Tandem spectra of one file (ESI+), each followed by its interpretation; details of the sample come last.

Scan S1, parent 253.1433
# strong (above 25% of base peak)
135.0804 [C9H11O+ (loss of C5H10O3)] / 193.1224 [C12H17O2+ (loss of C2H4O2)] / 235.1327 [C14H19O3+ (loss of H2O)]
# weak (below 25%)
101.0233 [C4H5O3+ (loss of C10H16O)] / 111.0806 [C7H11O+ (loss of C7H10O3)] / 136.0841 / 137.0598 [C8H9O2+ (loss of C6H12O2)] / 149.0961 [C10H13O+ (loss of C4H8O3)] / 161.1327 [C12H17+ (loss of C2H4O4)] / 171.1167 [C13H15+ (loss of CH6O4)] / 175.1115 [C12H15O+ (loss of C2H6O3)] / 189.1277 [C13H17O+ (loss of CH2O2 + H2O)] / 190.0806 / 193.0861 [C11H13O3+ (loss of C3H8O)] / 194.1260 / 195.1014 [C11H15O3+ (loss of C3H6O)] / 199.1119 [C14H15O+ (loss of 3 H2O)] / 207.1380 [C13H19O2+ (loss of CH2O2)] / 217.1226 [C14H17O2+ (loss of 2 H2O)] / 249.0904 / 253.1427 [C14H21O4+ (precursor)]
-> Likely formula C14H20O4 ([M+H]+, ion C14H21O4+). tR 193 s.

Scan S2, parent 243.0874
# strong (above 25% of base peak)
243.0875 [C12H11N4O2+ (precursor)]
# weak (below 25%)
81.0702 / 84.9597 / 124.0954 / 126.0912 / 171.0472 / 172.0869 [C10H10N3+ (loss of C2HNO2)] / 173.0885 / 190.0805 / 194.1179 / 198.0668 [C11H8N3O+ (loss of CH3NO)] / 200.0811 [C11H10N3O+ (loss of HNCO)] / 212.1049 / 216.0767 [C11H10N3O2+ (loss of HCN)] / 218.0927 / 226.0566
-> Best structure, with high confidence: lumichrome, Cc1cc2nc3[nH]c(=O)[nH]c(=O)c3nc2cc1C (C12H10N4O2, [M+H]+). Likely class: Pteridines and derivatives. tR 194 s.
Possible structures for C12H10N4O2 [M+H]+ (probability): 91% lumichrome, Cc1cc2nc3[nH]c(=O)[nH]c(=O)c3nc2cc1C; 9% not listed

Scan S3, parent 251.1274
# strong (above 25% of base peak)
149.0962 [C10H13O+ (loss of C4H6O3)] / 191.1066 [C12H15O2+ (loss of C2H4O2)] / 193.0859 [C11H13O3+ (loss of C3H6O)]
# weak (below 25%)
147.0804 [C10H11O+ (loss of C4H8O3)] / 151.0754 [C9H11O2+ (loss of C5H8O2)] / 163.1117 [C11H15O+ (loss of C3H4O3)] / 173.0957 [C12H13O+ (loss of C2H6O3)] / 187.1116 [C13H15O+ (loss of CH2O2 + H2O)] / 192.1108 / 194.0892 / 205.1221 [C13H17O2+ (loss of CH2O2)] / 233.1174 [C14H17O3+ (loss of H2O)] / 251.1267 [C14H19O4+ (precursor)]
-> Likely formula C14H18O4 ([M+H]+, ion C14H19O4+). tR 194 s.

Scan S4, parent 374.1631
# strong (above 25% of base peak)
259.1325 [C16H19O3+ (loss of CH9NO3S)] / 321.1151 [C17H21O4S+ (loss of 2 H2O + NH3)]
# weak (below 25%)
186.1037 [C13H14O+•] / 199.1120 [C14H15O+ (loss of C3H13NO5S)] / 213.1277 [C15H17O+ (loss of C2H11NO5S)] / 214.1346 / 241.0533 [C11H13O4S+ (loss of C6H15NO2)] / 241.1220 [C16H17O2+ (loss of CH11NO4S)] / 242.1282 / 249.1595 / 260.1362 / 265.0891 [C14H17O3S+ (loss of C3H11NO3)] / 293.1199 [C16H21O3S+ (loss of CH7NO3)] / 322.1183
-> Likely formula C17H24O6S ([M+NH4]+, ion C17H28NO6S+). tR 194 s.

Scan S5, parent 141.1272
# strong (above 25% of base peak)
71.0494 [C4H7O+ (loss of C5H10)] / 113.9637
# weak (below 25%)
72.9373 / 74.0967 / 81.0700 [C6H9+ (loss of C3H8O)] / 85.0761 / 90.9476 / 97.0285 / 108.9584 / 112.0870 / 131.9742 / 141.1271 [C9H17O+ (precursor)]
-> Likely formula C9H16O ([M+H]+, ion C9H17O+). tR 196 s.
Possible structures for C9H16O [M+H]+ (probability): 47% 3-nonen-2-one, CCCCCC=CC(C)=O; 9% nona-1,3-dien-1-ol, CCCCCC=CC=CO; 7% 6-methylocta-1,3-dien-1-ol, CCC(C)CC=CC=CO; 3% 6-methyloct-3-en-2-one, CCC(C)CC=CC(C)=O; 34% not listed

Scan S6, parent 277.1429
# strong (above 25% of base peak)
163.0753 [C10H11O2+ (loss of C6H10O2)] / 259.1324 [C16H19O3+ (loss of H2O)] / 277.1414 [C16H21O4+ (precursor)]
# weak (below 25%)
56.9652 / 81.0704 [C6H9+ (loss of C10H12O4)] / 97.9912 / 115.9822 / 121.0643 [C8H9O+ (loss of C8H12O3)] / 121.1013 [C9H13+ (loss of C7H8O4)] / 135.0807 [C9H11O+ (loss of C7H10O3)] / 135.1146 / 145.1011 [C11H13+ (loss of C5H8O4)] / 161.0607 / 161.0966 [C11H13O+ (loss of C5H8O3)] / 164.0789 / 213.1277 [C15H17O+ (loss of CH2O2 + H2O)] / 231.1378 [C15H19O2+ (loss of CH2O2)] / 239.2330 / 241.1217 [C16H17O2+ (loss of 2 H2O)]
-> Ion formula C16H21O4+; adduct and structure open. tR 196 s.
Possible structures (probability): 30% CC1=C(C)C(=O)C(CCC2(C)CCC(=O)O2)=C(C)C1=O as [M+H]+; 21% CC(=CCC1=C(C)C(=O)C(C)=C(C)C1=O)CCC(=O)O as [M+H]+; 12% Tocopheronic acid, CC1=C(C)C(=O)C(CCC(C)(O)CCC(=O)O)=C(C)C1=O as [M+H-H2O]+; 37% not listed

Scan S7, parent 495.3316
# strong (above 25% of base peak)
81.0701 [C6H9+] / 99.0803 [C6H11O+] / 109.1013 [C8H13+] / 423.2911 [C28H39O3+ (loss of H8O4)] / 441.2996 [C28H41O4+ (loss of 3 H2O)]
# weak (below 25%)
69.0703 [C5H9+] / 95.0853 [C7H11+] / 97.0650 [C6H9O+] / 107.0857 [C8H11+] / 121.1004 [C9H13+] / 123.0804 [C8H11O+] / 147.1162 [C11H15+] / 159.1168 [C12H15+] / 166.0863 / 175.1128 / 180.1018 / 199.1472 [C15H19+] / 206.0820 / 297.1832 / 343.2281 / 459.3138 / 477.3209 [C28H45O6+ (loss of H2O)]
-> Ion formula C28H47O7+; adduct and structure open. tR 196 s.

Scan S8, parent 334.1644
# strong (above 25% of base peak)
133.0648 [C9H9O+] / 281.1168 [C18H17O3+ (loss of 2 H2O + NH3)]
# weak (below 25%)
107.0491 [C7H7O+] / 145.0649 [C10H9O+ (loss of C8H15NO4)] / 161.0596 [C10H9O2+ (loss of C8H15NO3)] / 187.0753 [C12H11O2+ (loss of C6H13NO3)] / 205.0859 [C12H13O3+ (loss of C6H11NO2)] / 239.1067 [C16H15O2+ (loss of C2H9NO3)] / 263.1064 [C18H15O2+ (loss of H9NO3)] / 282.1201
-> Likely formula C18H20O5 ([M+NH4]+, ion C18H24NO5+). tR 196 s.

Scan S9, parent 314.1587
# strong (above 25% of base peak)
83.0857 [C6H11+] / 126.0913 [C7H12NO+ (loss of C8H12O5)]
# weak (below 25%)
55.0547 [C4H7+] / 196.1331 [C11H18NO2+ (loss of C4H6O4)] / 236.1280 [C13H18NO3+ (loss of C2H6O3)] / 250.1434 [C14H20NO3+ (loss of CH2O2 + H2O)] / 278.1383 [C15H20NO4+ (loss of 2 H2O)] / 296.1486 [C15H22NO5+ (loss of H2O)] / 314.1591 [C15H24NO6+ (precursor)]
-> Ion formula C15H24NO6+; adduct and structure open. tR 197 s.

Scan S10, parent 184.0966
# strong (above 25% of base peak)
84.9598 / 138.0913 [C8H12NO+ (loss of CH2O2)] / 162.0073 / 166.0862 [C9H12NO2+ (loss of H2O)]
# weak (below 25%)
72.0810 [C4H10N+ (loss of C5H4O3)] / 95.0855 [C7H11+ (loss of C2H3NO3)] / 102.9702 / 113.9636 / 120.9807 / 131.9742 / 134.0124 / 143.9966 / 159.9694 / 180.0184
-> Likely formula C9H13NO3 ([M+H]+, ion C9H14NO3+). tR 197 s.

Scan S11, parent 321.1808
# strong (above 25% of base peak)
108.0807 [C7H10N+] / 126.0913 [C7H12NO+ (loss of C10H13NO3)] / 150.0914 [C9H12NO+ (loss of C8H13NO3)] / 168.1019 [C9H14NO2+ (loss of C8H11NO2)] / 178.0862 [C10H12NO2+ (loss of C7H13NO2)] / 196.0968 [C10H14NO3+ (loss of C7H11NO)] / 303.1693 [C17H23N2O3+ (loss of H2O)]
# weak (below 25%)
55.0547 [C4H7+] / 83.0857 [C6H11+] / 124.0754 [C7H10NO+ (loss of C10H15NO3)] / 136.0757 [C8H10NO+ (loss of C9H15NO3)] / 166.0866 [C9H12NO2+ (loss of C8H13NO2)] / 169.1058 / 180.1018 [C10H14NO2+ (loss of C7H11NO2)] / 233.1662 / 261.1593 [C15H21N2O2+ (loss of C2H4O2)] / 275.1750 [C16H23N2O2+ (loss of CH2O2)] / 293.1855 [C16H25N2O3+ (loss of CO)]
-> Likely formula C17H24N2O4 ([M+H]+, ion C17H25N2O4+). tR 197 s.

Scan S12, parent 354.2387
# strong (above 25% of base peak)
83.0857 [C6H11+] / 126.0913 [C7H12NO+] / 166.0861 [C9H12NO2+ (loss of C9H20N2O2)] / 170.1177 [C9H16NO2+ (loss of C9H16N2O2)] / 184.0968 [C9H14NO3+ (loss of C9H18N2O)] / 291.1700 [C16H23N2O3+ (loss of C2H9NO)] / 309.1797 [C16H25N2O4+ (loss of C2H7N)]
# weak (below 25%)
75.0267 / 81.0698 [C6H9+] / 85.0647 [C5H9O+] / 93.0699 [C7H9+] / 95.0859 [C7H11+] / 105.0705 [C8H9+] / 110.0603 [C6H8NO+] / 119.0853 [C9H11+] / 133.1015 [C10H13+] / 138.0911 [C8H12NO+] / 265.9654 / 308.8998 / 319.1519 / 335.1950 / 354.2345 [C18H32N3O4+ (precursor)]
-> Ion formula C18H32N3O4+; adduct and structure open. tR 198 s.

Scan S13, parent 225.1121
# strong (above 25% of base peak)
137.0597 [C8H9O2+ (loss of C4H8O2)] / 207.1016 [C12H15O3+ (loss of H2O)]
# weak (below 25%)
161.0961 [C11H13O+ (loss of CH2O2 + H2O)] / 179.1066 [C11H15O2+ (loss of CH2O2)]
-> Likely formula C12H16O4 ([M+H]+, ion C12H17O4+). tR 198 s.

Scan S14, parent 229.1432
# strong (above 25% of base peak)
81.0700 [C6H9+ (loss of C6H12O4)] / 123.1167 [C9H15+ (loss of C3H6O4)] / 147.1168 [C11H15+ (loss of CH6O4)] / 165.1274 [C11H17O+ (loss of CH2O2 + H2O)] / 175.1119 [C12H15O+ (loss of 3 H2O)] / 229.1433 [C12H21O4+ (precursor)]
# weak (below 25%)
67.0545 [C5H7+ (loss of C7H14O4)] / 69.0701 [C5H9+ (loss of C7H12O4)] / 83.0857 [C6H11+ (loss of C6H10O4)] / 91.0542 [C7H7+ (loss of C5H14O4)] / 93.0698 [C7H9+ (loss of C5H12O4)] / 105.0698 [C8H9+ (loss of C4H12O4)] / 107.0853 [C8H11+ (loss of C4H10O4)] / 119.0852 [C9H11+ (loss of C3H10O4)] / 121.1012 [C9H13+ (loss of C3H8O4)] / 133.1012 [C10H13+ (loss of C2H8O4)] / 157.1013 [C12H13+ (loss of H8O4)] / 193.1221 [C12H17O2+ (loss of 2 H2O)]
-> Lipid FA 12:2;O2 (C12H20O4, [M+H]+), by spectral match. tR 201 s.

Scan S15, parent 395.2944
# strong (above 25% of base peak)
109.1012 [C8H13+] / 251.1791 [C19H23+ (loss of C8H16O2)] / 377.2839 [C27H37O+ (loss of H2O)] / 395.2942 [C27H39O2+ (precursor)]
# weak (below 25%)
67.0546 [C5H7+] / 81.0701 [C6H9+] / 93.0700 [C7H9+] / 95.0854 [C7H11+] / 105.0698 [C8H9+] / 107.0854 [C8H11+] / 110.0714 / 119.0856 [C9H11+] / 145.1012 [C11H13+] / 157.1011 [C12H13+] / 159.1169 [C12H15+] / 195.1166 [C15H15+] / 209.1322 [C16H17+ (loss of C11H22O2)] / 223.1482 [C17H19+ (loss of C10H20O2)] / 249.1637 [C19H21+ (loss of C8H18O2)] / 269.1893 [C19H25O+ (loss of C8H14O)] / 350.2443 / 378.2860
-> Ion formula C27H39O2+; adduct and structure open. tR 204 s.

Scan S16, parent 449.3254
# strong (above 25% of base peak)
81.0701 / 109.1012 [C8H13+] / 251.1788 / 377.2839 [C27H37O+ (loss of H8O4)] / 395.2948 [C27H39O2+ (loss of 3 H2O)] / 413.3050 [C27H41O3+ (loss of 2 H2O)] / 431.3179
# weak (below 25%)
93.0701 / 95.0854 [C7H11+] / 107.0857 [C8H11+] / 121.1013 [C9H13+] / 145.1011 [C11H13+] / 157.1012 [C12H13+] / 159.1169 [C12H15+] / 169.1007 [C13H13+] / 171.1170 [C13H15+] / 197.1321 [C15H17+] / 209.1324 [C16H17+] / 223.1483 [C17H19+] / 269.1899 / 396.2969 / 414.3063
-> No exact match. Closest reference: 5beta-Bufol, CC(CCCC(C)(O)CO)C1CCC2C3C(O)CC4CC(O)CCC4(C)C3CC(O)C12C ([M+H]+ 453.3575), shifted by -4.0313 (-H4). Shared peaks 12, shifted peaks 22. So [M+H]+ of C27H44O5. The link is tentative. tR 204 s.

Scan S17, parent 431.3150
# strong (above 25% of base peak)
81.0700 [C6H9+] / 109.1012 [C8H13+] / 251.1788 / 377.2841 [C27H37O+ (loss of 3 H2O)] / 395.2948 [C27H39O2+ (loss of 2 H2O)] / 413.3049 [C27H41O3+ (loss of H2O)] / 431.3160 [C27H43O4+ (precursor)]
# weak (below 25%)
67.0545 [C5H7+] / 93.0700 [C7H9+] / 95.0855 [C7H11+] / 107.0854 [C8H11+] / 145.1009 [C11H13+] / 157.1012 [C12H13+] / 159.1167 [C12H15+] / 171.1167 [C13H15+] / 197.1324 [C15H17+] / 209.1325 [C16H17+] / 211.1479 [C16H19+] / 223.1486 [C17H19+] / 269.1894 [C19H25O+ (loss of C8H18O3)] / 396.2977 / 414.3089
-> Ion formula C27H43O4+; adduct and structure open. Likely class: Steroids and steroid derivatives. tR 205 s.

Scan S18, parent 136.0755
# strong (above 25% of base peak)
91.0543 [C7H7+ (loss of CH3NO)] / 136.0757 [C8H10NO+ (precursor)]
# weak (below 25%)
58.8941 / 67.0545 [C5H7+ (loss of C3H3NO)] / 70.8772 / 71.0294 / 92.0177 / 93.0698 [C7H9+ (loss of HNCO)] / 95.0491 [C6H7O+ (loss of C2H3N)] / 107.0852 / 108.0807 [C7H10N+ (loss of CO)] / 109.0762 / 122.0352 / 126.0552
-> Ion formula C8H10NO+; adduct and structure open. tR 207 s.

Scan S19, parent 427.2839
# strong (above 25% of base peak)
113.0960 [C7H13O+] / 251.1793 [C19H23+ (loss of C8H16O4)] / 363.2684 [C26H35O+ (loss of CH2O2 + H2O)] / 409.2736 [C27H37O3+ (loss of H2O)] / 427.2837 [C27H39O4+ (precursor)]
# weak (below 25%)
81.0700 [C6H9+] / 95.0855 [C7H11+] / 101.0598 [C5H9O2+] / 105.0698 [C8H9+] / 145.1011 [C11H13+] / 155.0857 [C12H11+] / 157.1012 [C12H13+] / 159.1168 [C12H15+] / 171.1168 [C13H15+] / 183.1162 [C14H15+] / 195.1163 [C15H15+] / 209.1323 [C16H17+] / 211.1481 [C16H19+] / 223.1490 [C17H19+] / 317.2109 [C20H29O3+ (loss of C7H10O)] / 381.2788 [C26H37O2+ (loss of CH2O2)] / 410.2769
-> Ion formula C27H39O4+; adduct and structure open. tR 209 s.

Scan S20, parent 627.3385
# strong (above 25% of base peak)
502.2552 [C26H36N3O7+ (loss of C7H11NO)] / 627.3389 [C33H47N4O8+ (precursor)]
# weak (below 25%)
72.0810 [C4H10N+] / 82.8905 / 93.0192 / 126.0913 [C7H12NO+] / 148.0758 [C9H10NO+] / 180.1008 [C8H12N4O+•] / 317.1485 [C17H21N2O4+] / 377.1729 [C22H23N3O3+•] / 466.2346 [C26H32N3O5+ (loss of C7H15NO3)] / 484.2441 [C26H34N3O6+ (loss of C7H13NO2)] / 503.2568 / 609.3251
-> Likely formula C33H46N4O8 ([M+H]+, ion C33H47N4O8+). tR 209 s.

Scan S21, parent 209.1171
# strong (above 25% of base peak)
67.0545 [C5H7+ (loss of C7H10O3)] / 83.0492 [C5H7O+ (loss of C7H10O2)] / 84.9598 / 93.0698 [C7H9+ (loss of C5H8O3)] / 111.0440 [C6H7O2+ (loss of C6H10O)] / 111.0804 [C7H11O+ (loss of C5H6O2)] / 135.1169 [C10H15+ (loss of C2H2O3)] / 145.1012 [C11H13+ (loss of CH2O2 + H2O)] / 153.1273 [C10H17O+ (loss of C2O2)] / 163.1117 [C11H15O+ (loss of CH2O2)] / 181.1223 [C11H17O2+ (loss of CO)]
# weak (below 25%)
55.0182 [C3H3O+ (loss of C9H14O2)] / 79.0544 [C6H7+ (loss of C6H10O3)] / 81.0700 [C6H9+ (loss of C6H8O3)] / 95.0853 [C7H11+ (loss of C5H6O3)] / 97.0647 [C6H9O+ (loss of C6H8O2)] / 107.0855 [C8H11+ (loss of C4H6O3)] / 121.1013 [C9H13+ (loss of C3H4O3)] / 131.0851 [C10H11+ (loss of C2H6O3)] / 173.0960 [C12H13O+ (loss of 2 H2O)] / 191.1066 [C12H15O2+ (loss of H2O)] / 209.1166 [C12H17O3+ (precursor)]
-> Ion formula C12H17O3+; adduct and structure open. tR 209 s.

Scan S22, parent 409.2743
# strong (above 25% of base peak)
409.2737 [C27H37O3+ (precursor)]
# weak (below 25%)
81.0701 [C6H9+] / 83.0856 [C6H11+] / 93.0701 [C7H9+] / 95.0853 [C7H11+] / 107.0855 [C8H11+] / 109.1015 [C8H13+] / 113.0960 [C7H13O+] / 119.0849 [C9H11+] / 131.0855 [C10H11+] / 133.1015 [C10H13+] / 137.0597 [C8H9O2+] / 145.1011 [C11H13+] / 157.1009 [C12H13+] / 159.1166 [C12H15+] / 195.1170 [C15H15+] / 209.1322 [C16H17+] / 223.1485 [C17H19+ (loss of C10H18O3)] / 235.1487 [C18H19+ (loss of C9H18O3)] / 250.1715 [C19H22+•] / 251.1799 [C19H23+ (loss of C8H14O3)] / 363.2682 [C26H35O+ (loss of CH2O2)]
-> Precursor ion composition C27H37O3+; no structure assigned. May be an in-source fragment of S19. tR 210 s.

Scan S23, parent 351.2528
# strong (above 25% of base peak)
81.0700 [C6H9+] / 93.0698 [C7H9+] / 95.0854 [C7H11+] / 105.0698 [C8H9+] / 107.0854 [C8H11+] / 109.1011 [C8H13+] / 119.0854 [C9H11+] / 121.1010 [C9H13+] / 133.1011 [C10H13+] / 135.1166 [C10H15+] / 145.1011 [C11H13+] / 147.1168 [C11H15+] / 159.1168 [C12H15+ (loss of C9H20O4)] / 279.2096 / 297.2206 [C21H29O+ (loss of 3 H2O)] / 315.2310 [C21H31O2+ (loss of 2 H2O)] / 333.2420 [C21H33O3+ (loss of H2O)] / 351.2543 [C21H35O4+ (precursor)]
# weak (below 25%)
149.1324 [C11H17+] / 171.1167 [C13H15+ (loss of C8H20O4)] / 173.1325 [C13H17+ (loss of C8H18O4)] / 253.1946
-> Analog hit: aphidicolin | CC1(CO)C(O)CCC2(C)C1CCC1CC3CC12CCC3(O)CO | [M+H-H2O]+ | delta +30.0106 | +CH2O. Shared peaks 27, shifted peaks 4. Ion formula C21H35O4+. The link is tentative. tR 210 s.

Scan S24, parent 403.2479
# strong (above 25% of base peak)
95.0855 [C7H11+] / 349.2161 [C24H29O2+ (loss of 3 H2O)] / 367.2259 [C24H31O3+ (loss of 2 H2O)] / 385.2371 [C24H33O4+ (loss of H2O)] / 403.2496 [C24H35O5+ (precursor)]
# weak (below 25%)
81.0700 [C6H9+] / 93.0698 [C7H9+] / 101.0596 [C5H9O2+] / 105.0699 [C8H9+] / 107.0854 [C8H11+] / 119.0853 [C9H11+] / 133.1012 [C10H13+] / 145.1010 [C11H13+] / 157.1013 [C12H13+] / 159.1170 [C12H15+] / 171.1165 [C13H15+] / 183.1171 [C14H15+] / 213.1277 [C15H17O+ (loss of C9H18O4)] / 213.1633 [C16H21+ (loss of C8H14O5)] / 315.2318 [C21H31O2+ (loss of C3H4O3)] / 339.2319 [C23H31O2+ (loss of CH2O2 + H2O)] / 357.2436 [C23H33O3+ (loss of CH2O2)]
-> Ion formula C24H35O5+; adduct and structure open. tR 211 s.

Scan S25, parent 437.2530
# strong (above 25% of base peak)
81.0701 [C6H9+] / 95.0854 [C7H11+] / 121.1009 [C9H13+] / 157.1011 [C12H13+] / 243.1374 [C16H19O2+ (loss of C8H18O5)] / 245.1535 [C16H21O2+ (loss of C8H16O5)] / 261.1472 / 273.1477 [C17H21O3+ (loss of C7H16O4)] / 279.1591 [C16H23O4+ (loss of C8H14O3)] / 291.1589 [C17H23O4+ (loss of C7H14O3)] / 293.1732 / 373.2382 [C23H33O4+ (loss of CH2O2 + H2O)] / 383.2209 [C24H31O4+ (loss of 3 H2O)] / 401.2311 [C24H33O5+ (loss of 2 H2O)] / 419.2416 [C24H35O6+ (loss of H2O)] / 437.2546 [C24H37O7+ (precursor)]
# weak (below 25%)
107.0855 [C8H11+] / 133.1009 [C10H13+] / 135.0802 [C9H11O+] / 175.1118 [C12H15O+] / 275.1636 [C17H23O3+ (loss of C7H14O4)] / 311.1396
-> Ion formula C24H37O7+; adduct and structure open. tR 212 s.

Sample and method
Source: Rattus norvegicus
MS platform: maXis
Preparation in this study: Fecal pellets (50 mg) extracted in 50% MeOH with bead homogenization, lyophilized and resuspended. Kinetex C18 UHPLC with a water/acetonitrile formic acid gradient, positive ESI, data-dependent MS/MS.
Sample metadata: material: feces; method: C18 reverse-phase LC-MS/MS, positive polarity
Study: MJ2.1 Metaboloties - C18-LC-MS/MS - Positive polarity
